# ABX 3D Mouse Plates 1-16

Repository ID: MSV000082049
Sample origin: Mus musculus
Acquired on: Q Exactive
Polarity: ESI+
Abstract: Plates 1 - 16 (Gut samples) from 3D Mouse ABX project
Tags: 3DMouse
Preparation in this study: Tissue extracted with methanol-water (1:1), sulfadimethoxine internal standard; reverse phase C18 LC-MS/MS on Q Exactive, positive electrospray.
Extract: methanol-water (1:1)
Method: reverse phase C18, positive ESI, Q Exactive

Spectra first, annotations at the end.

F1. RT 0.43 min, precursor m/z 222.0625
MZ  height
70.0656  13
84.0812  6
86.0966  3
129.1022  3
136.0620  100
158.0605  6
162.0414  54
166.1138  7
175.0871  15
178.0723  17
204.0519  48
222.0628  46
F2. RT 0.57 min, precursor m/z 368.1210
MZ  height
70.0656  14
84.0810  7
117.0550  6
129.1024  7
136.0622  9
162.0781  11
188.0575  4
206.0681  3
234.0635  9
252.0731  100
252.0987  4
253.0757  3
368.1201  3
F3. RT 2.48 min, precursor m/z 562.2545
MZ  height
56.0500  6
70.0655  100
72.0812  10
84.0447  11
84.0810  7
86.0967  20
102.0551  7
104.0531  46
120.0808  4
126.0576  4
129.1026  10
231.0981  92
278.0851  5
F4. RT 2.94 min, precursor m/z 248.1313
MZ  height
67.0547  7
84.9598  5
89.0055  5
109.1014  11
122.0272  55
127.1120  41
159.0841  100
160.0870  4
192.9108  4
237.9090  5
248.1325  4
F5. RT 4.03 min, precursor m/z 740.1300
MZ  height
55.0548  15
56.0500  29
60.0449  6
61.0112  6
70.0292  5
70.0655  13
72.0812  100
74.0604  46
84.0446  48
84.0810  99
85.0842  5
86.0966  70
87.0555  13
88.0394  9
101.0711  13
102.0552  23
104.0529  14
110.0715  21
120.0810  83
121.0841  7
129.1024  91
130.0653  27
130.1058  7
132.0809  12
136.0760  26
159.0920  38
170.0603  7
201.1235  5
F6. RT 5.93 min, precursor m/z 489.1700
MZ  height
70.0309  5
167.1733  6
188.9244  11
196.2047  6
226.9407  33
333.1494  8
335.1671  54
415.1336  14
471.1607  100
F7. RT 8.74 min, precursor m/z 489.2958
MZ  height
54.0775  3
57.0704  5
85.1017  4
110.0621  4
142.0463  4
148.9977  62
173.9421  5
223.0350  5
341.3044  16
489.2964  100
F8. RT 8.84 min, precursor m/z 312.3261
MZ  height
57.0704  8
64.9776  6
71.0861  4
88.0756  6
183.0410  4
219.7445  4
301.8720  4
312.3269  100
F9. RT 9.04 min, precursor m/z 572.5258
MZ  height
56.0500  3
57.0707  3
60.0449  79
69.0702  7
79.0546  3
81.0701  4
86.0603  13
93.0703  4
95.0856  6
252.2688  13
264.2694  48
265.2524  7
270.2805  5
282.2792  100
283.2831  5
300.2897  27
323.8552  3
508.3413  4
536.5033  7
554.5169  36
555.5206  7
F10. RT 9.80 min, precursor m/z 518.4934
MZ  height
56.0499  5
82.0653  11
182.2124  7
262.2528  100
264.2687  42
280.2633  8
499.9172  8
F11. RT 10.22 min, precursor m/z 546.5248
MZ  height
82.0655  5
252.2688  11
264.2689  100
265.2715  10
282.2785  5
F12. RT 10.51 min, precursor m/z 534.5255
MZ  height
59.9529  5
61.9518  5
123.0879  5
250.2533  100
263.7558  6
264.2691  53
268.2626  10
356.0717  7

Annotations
F1 (222.0625): C8H8N5O3+; most likely C8H7N5O3 as [M+H]+. No structure assigned.
Possible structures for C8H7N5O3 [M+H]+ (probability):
- O=C(O)CC(=O)Nc1ncnc2nc[nH]c12 (in silico) 21%
- none of these 79%
F2 (368.1210): C14H18N5O7+; most likely C14H17N5O7 as [M+H]+. No structure assigned. Class: Purine nucleosides.
Possible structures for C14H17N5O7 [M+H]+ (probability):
- O=C(O)CC(Nc1ncnc2c1ncn2C1CC(O)C(CO)O1)C(=O)O (in silico) 21%
- none of these 79%
F3 (562.2545): The ion is C23H40N5O9S+.
F4 (248.1313): C11H22NO3S+; most likely C11H21NO3S as [M+H]+. No structure assigned.
Possible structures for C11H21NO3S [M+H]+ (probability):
- CCCCCC(=O)CCSCC(N)C(=O)O (in silico) 10%
- none of these 90%
F5 (740.1300): Fragments: 129.1024 C6H13N2O+, 84.0810 C5H10N+, 72.0812 C4H10N+. Ion C22H34N3O23S+; neutral C22H33N3O23S, RDBE 8; structure open.
F6 (489.1700): Not annotated.
F7 (489.2958): C23H47NaO7P+; most likely C23H47O7P as [M+Na]+. No structure assigned.
Possible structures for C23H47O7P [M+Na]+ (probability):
- CCCCCCCCCCCCCCCCCC(=O)OCC(O)COP(=O)(OC)OC (in silico) 17%
- CCCCCCCCCCCCCCCCCC(=O)OCC(O)COP(=O)(O)OCC (in silico) 6%
- none of these 77%
F8 (312.3261): C20H42NO+; most likely C20H41NO as [M+H]+. No structure assigned.
Possible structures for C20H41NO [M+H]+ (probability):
- 4-hexadecylmorpholine, CCCCCCCCCCCCCCCCN1CCOCC1 30%
- Icosanamide, CCCCCCCCCCCCCCCCCCCC(N)=O 17%
- N-octadecylacetamide, CCCCCCCCCCCCCCCCCCNC(C)=O 3%
- none of these 50%
F9 (572.5258): The ion is C34H70NO5+.
F10 (518.4934): [M+H-H2O]+ of Cer 34:2;O2, C34H65NO3 (rule-based lipid annotation).
F11 (546.5248): Fragments are those of a ceramide. Mass fits Cer 18:1;O2/18:1, C36H69NO3, as [M+H-H2O]+.
F12 (534.5255): Lipid: Cer 35:1;O2 (C35H69NO3, [M+H-H2O]+).
